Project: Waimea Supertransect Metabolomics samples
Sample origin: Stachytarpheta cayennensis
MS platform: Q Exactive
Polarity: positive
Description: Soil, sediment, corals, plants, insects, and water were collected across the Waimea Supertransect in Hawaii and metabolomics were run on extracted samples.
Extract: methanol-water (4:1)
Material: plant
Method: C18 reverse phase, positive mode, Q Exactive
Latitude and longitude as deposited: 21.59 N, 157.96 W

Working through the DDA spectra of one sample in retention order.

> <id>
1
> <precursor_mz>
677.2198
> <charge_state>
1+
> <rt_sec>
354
469.1463, 15 <C23H26NaO9+>
451.1368, 18 <C23H24NaO8+>
437.1211, 52 <C22H22NaO8+>
423.1401, 7
419.1082, 6
405.0953, 19 <C21H18NaO7+>
391.1154, 8 <C21H20NaO6+>
373.0676, 12 <C20H14NaO6+>
245.0775, 9
231.0624, 20 <C11H12NaO4+>
229.0468, 100 <C11H10NaO4+>
199.0365, 10 <C10H8NaO3+>
198.0290, 15 <C10H7NaO3+•>
197.0206, 22 <C10H6NaO3+>
Call: C34H38NaO13+; most likely C34H38O13 as [M+Na]+. No structure assigned.

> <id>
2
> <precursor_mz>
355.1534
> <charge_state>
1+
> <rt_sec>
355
323.1270, 7
291.1010, 23 <C19H15O3+>
263.1062, 9 <C18H15O2+>
235.1116, 5 <C17H15O+>
223.0960, 16 <C12H15O4+>
191.0700, 100 <C11H11O3+>
177.0544, 14 <C10H9O3+>
163.0751, 58 <C10H11O2+>
159.0439, 11 <C10H7O2+>
145.0646, 35 <C10H9O+>
135.0804, 14 <C9H11O+>
133.0650, 5 <C9H9O+>
131.0491, 24 <C9H7O+>
103.0545, 7 <C8H7+>
Call: The ion is C21H23O5+.

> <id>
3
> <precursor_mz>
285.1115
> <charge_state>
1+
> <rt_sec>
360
285.1115, 100 <precursor>
181.0493, 94 <C9H9O4+>
179.0703, 4 <C10H11O3+>
173.0599, 4 <C11H9O2+>
131.0491, 64 <C9H7O+>
103.0547, 11 <C8H7+>
Call: C17H17O4+; most likely C17H16O4 as [M+H]+. No structure assigned. Likely class: Flavonoids.

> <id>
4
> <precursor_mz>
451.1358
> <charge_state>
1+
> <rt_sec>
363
451.1349, 9 <precursor>
423.1413, 14 <C22H24NaO7+>
419.1094, 9 <C22H20NaO7+>
391.1151, 8 <C21H20NaO6+>
387.0831, 5
245.0780, 34 <C12H14NaO4+>
244.0703, 63 <C12H13NaO4+•>
230.0547, 10
229.0468, 100 <C11H10NaO4+>
213.0520, 6 <C11H10NaO3+>
202.0598, 6
201.0522, 8 <C10H10NaO3+>
198.0284, 10 <C10H7NaO3+•>
197.0207, 31 <C10H6NaO3+>
Call: C23H24NaO8+; most likely C23H24O8 as [M+Na]+. No structure assigned.

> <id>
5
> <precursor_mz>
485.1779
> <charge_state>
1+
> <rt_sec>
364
485.1774, 72 <precursor>
313.2733, 66
263.0885, 47 <C12H16NaO5+>
261.0733, 11 <C12H14NaO5+>
247.0937, 54 <C12H16NaO4+>
245.0781, 64 <C12H14NaO4+>
231.0627, 100 <C11H12NaO4+>
217.0839, 15 <C11H14NaO3+>
215.0678, 20 <C11H12NaO3+>
213.0526, 19 <C11H10NaO3+>
203.0671, 9
199.0363, 56 <C10H8NaO3+>
191.0704, 45 <C11H11O3+>
163.0757, 10 <C10H11O2+>
Call: C24H30NaO9+; most likely C24H30O9 as [M+Na]+. No structure assigned.

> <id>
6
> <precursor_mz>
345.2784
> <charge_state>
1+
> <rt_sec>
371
345.2774, 22 <precursor>
327.2682, 43 <C23H35O+>
309.2576, 35 <C23H33+>
231.1740, 27 <C16H23O+>
203.1794, 29 <C15H23+>
191.1791, 100 <C14H23+>
137.0960, 61 <C9H13O+>
135.1168, 25 <C10H15+>
133.1012, 25 <C10H13+>
121.1013, 29 <C9H13+>
119.0857, 69 <C9H11+>
109.1015, 32 <C8H13+>
107.0859, 18 <C8H11+>
95.0858, 37 <C7H11+>
Call: The ion is C23H37O2+.

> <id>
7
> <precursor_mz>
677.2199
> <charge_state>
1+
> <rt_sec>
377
469.1471, 24 <C23H26NaO9+>
451.1355, 20
437.1203, 52 <C22H22NaO8+>
419.1090, 7
405.0947, 20 <C21H18NaO7+>
377.1000, 5 <C20H18NaO6+>
373.0670, 13
245.0782, 13 <C12H14NaO4+>
231.0622, 17 <C11H12NaO4+>
229.0471, 100 <C11H10NaO4+>
213.0521, 5 <C11H10NaO3+>
199.0360, 12 <C10H8NaO3+>
198.0287, 9
197.0207, 26 <C10H6NaO3+>
Call: C34H38NaO13+; most likely C34H38O13 as [M+Na]+. No structure assigned.

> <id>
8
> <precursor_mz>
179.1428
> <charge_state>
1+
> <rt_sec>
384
179.1427, 100 <precursor>
161.1324, 44 <C12H17+>
133.1011, 46 <C10H13+>
128.9509, 70
119.0858, 44 <C9H11+>
119.0493, 33
105.0703, 45 <C8H9+>
97.0652, 37 <C6H9O+>
95.0859, 76 <C7H11+>
93.0704, 49 <C7H9+>
91.0547, 73 <C7H7+>
83.0497, 32 <C5H7O+>
81.0704, 76 <C6H9+>
79.0547, 64 <C6H7+>
Call: The ion is C12H19O+.

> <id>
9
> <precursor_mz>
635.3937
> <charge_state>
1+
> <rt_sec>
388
435.3248, 22
409.3088, 13
201.1634, 30 <C15H21+>
189.1633, 24 <C14H21+>
187.1478, 20 <C14H19+>
175.1480, 16 <C13H19+>
165.0543, 31 <C9H9O3+>
147.1167, 13 <C11H15+>
147.0438, 100 <C9H7O2+>
145.1010, 13 <C11H13+>
121.1011, 13 <C9H13+>
119.0856, 22 <C9H11+>
107.0857, 13 <C8H11+>
95.0859, 17 <C7H11+>
Call: C39H55O7+; most likely C39H54O7 as [M+H]+. No structure assigned.

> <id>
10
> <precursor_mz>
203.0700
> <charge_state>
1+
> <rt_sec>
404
203.0700, 100 <precursor>
175.0753, 10 <C11H11O2+>
173.0596, 23 <C11H9O2+>
147.1166, 11
145.0646, 19 <C10H9O+>
133.1013, 5
119.0856, 9 <C9H11+>
117.0700, 7 <C9H9+>
115.0544, 7 <C9H7+>
109.1016, 7
107.0857, 8
105.0701, 5 <C8H9+>
95.0859, 12
81.0704, 6
Call: The ion is C12H11O3+.

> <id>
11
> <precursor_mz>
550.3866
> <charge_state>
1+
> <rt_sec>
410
550.3865, 10 <precursor>
532.3757, 7 <C28H55NO6P+>
184.0731, 100 <C5H15NO4P+>
124.9997, 9 <C2H6O4P+>
104.1073, 81 <C5H14NO+>
86.0969, 23 <C5H12N+>
Call: [M+H]+ of LPC 20:1, C28H56NO7P (rule-based lipid annotation).

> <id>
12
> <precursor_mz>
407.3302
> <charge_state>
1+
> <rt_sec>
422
407.3303, 57 <precursor>
205.1584, 100 <C14H21O+>
201.1637, 65 <C15H21+>
189.1638, 19 <C14H21+>
187.1478, 71 <C14H19+>
173.1324, 31 <C13H17+>
163.1117, 61 <C11H15O+>
159.1167, 27 <C12H15+>
145.1010, 35 <C11H13+>
133.1012, 25 <C10H13+>
121.1013, 31 <C9H13+>
119.0858, 28 <C9H11+>
107.0858, 29 <C8H11+>
95.0859, 28 <C7H11+>
Call: The ion is C29H43O+.

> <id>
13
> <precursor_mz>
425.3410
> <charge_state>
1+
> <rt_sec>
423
407.3282, 29
220.9350, 40
201.1636, 59 <C15H21+>
187.1477, 48 <C14H19+>
161.1322, 37 <C12H17+>
159.1166, 30 <C12H15+>
147.1166, 61 <C11H15+>
135.1166, 30 <C10H15+>
133.1010, 47 <C10H13+>
131.0854, 29 <C10H11+>
121.1013, 32 <C9H13+>
119.0857, 100 <C9H11+>
107.0858, 86 <C8H11+>
90.9771, 47
Call: The ion is C29H45O2+. Likely class: Prenol lipids.

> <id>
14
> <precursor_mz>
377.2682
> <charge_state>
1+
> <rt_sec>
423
377.2685, 62 <precursor>
285.2208, 91 <C20H29O+>
267.2104, 100 <C20H27+>
201.1637, 64 <C15H21+>
173.1321, 41 <C13H17+>
159.1167, 41 <C12H15+>
145.1009, 40 <C11H13+>
135.1169, 40 <C10H15+>
131.0858, 49 <C10H11+>
121.1015, 35 <C9H13+>
119.0855, 42 <C9H11+>
105.0701, 37 <C8H9+>
93.0703, 35 <C7H9+>
81.0704, 35 <C6H9+>
Call: The ion is C23H37O4+.

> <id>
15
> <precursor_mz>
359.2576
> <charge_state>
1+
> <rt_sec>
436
159.1168, 23 <C12H15+>
145.1015, 31 <C11H13+>
133.1017, 19 <C10H13+>
131.0856, 48 <C10H11+>
129.0698, 25 <C10H9+>
119.0855, 48 <C9H11+>
117.0701, 39 <C9H9+>
107.0854, 32 <C8H11+>
105.0702, 58 <C8H9+>
95.0859, 55 <C7H11+>
93.0704, 63 <C7H9+>
91.0547, 100 <C7H7+>
81.0705, 54 <C6H9+>
79.0548, 68 <C6H7+>
Call: The ion is C23H35O3+.

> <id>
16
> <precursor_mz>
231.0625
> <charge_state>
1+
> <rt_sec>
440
231.0628, 100 <precursor>
199.0364, 12 <C10H8NaO3+>
170.1093, 5
117.0082, 5
Call: The ion is C11H12NaO4+. This ion alone may not settle the call.

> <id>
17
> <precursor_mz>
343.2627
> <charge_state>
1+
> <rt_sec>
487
343.2634, 16 <precursor>
297.2571, 43 <C22H33+>
247.1692, 12 <C16H23O2+>
235.1696, 14 <C15H23O2+>
201.1634, 35 <C15H21+>
189.1634, 100 <C14H21+>
187.1482, 12 <C14H19+>
133.1012, 12 <C10H13+>
121.1012, 52 <C9H13+>
119.0860, 19 <C9H11+>
109.1014, 94 <C8H13+>
107.0857, 30 <C8H11+>
95.0859, 31 <C7H11+>
93.0702, 13 <C7H9+>
Call: The ion is C23H35O2+. Likely class: Prenol lipids.

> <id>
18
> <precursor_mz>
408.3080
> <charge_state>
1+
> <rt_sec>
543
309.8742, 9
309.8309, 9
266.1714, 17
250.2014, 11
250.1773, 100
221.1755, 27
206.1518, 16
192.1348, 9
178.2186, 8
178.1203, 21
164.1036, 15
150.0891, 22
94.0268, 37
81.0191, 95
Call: Not annotated.

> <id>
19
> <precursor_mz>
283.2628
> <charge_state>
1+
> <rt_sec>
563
247.2415, 74 <C18H31+>
163.1478, 50
149.1323, 74 <C11H17+>
135.1167, 100 <C10H15+>
121.1012, 75 <C9H13+>
109.1014, 52 <C8H13+>
107.0858, 62 <C8H11+>
97.1015, 80 <C7H13+>
97.0652, 35 <C6H9O+>
95.0859, 82 <C7H11+>
93.0702, 53 <C7H9+>
85.1016, 40 <C6H13+>
83.0860, 74 <C6H11+>
81.0704, 85 <C6H9+>
Call: The ion is C18H35O2+.
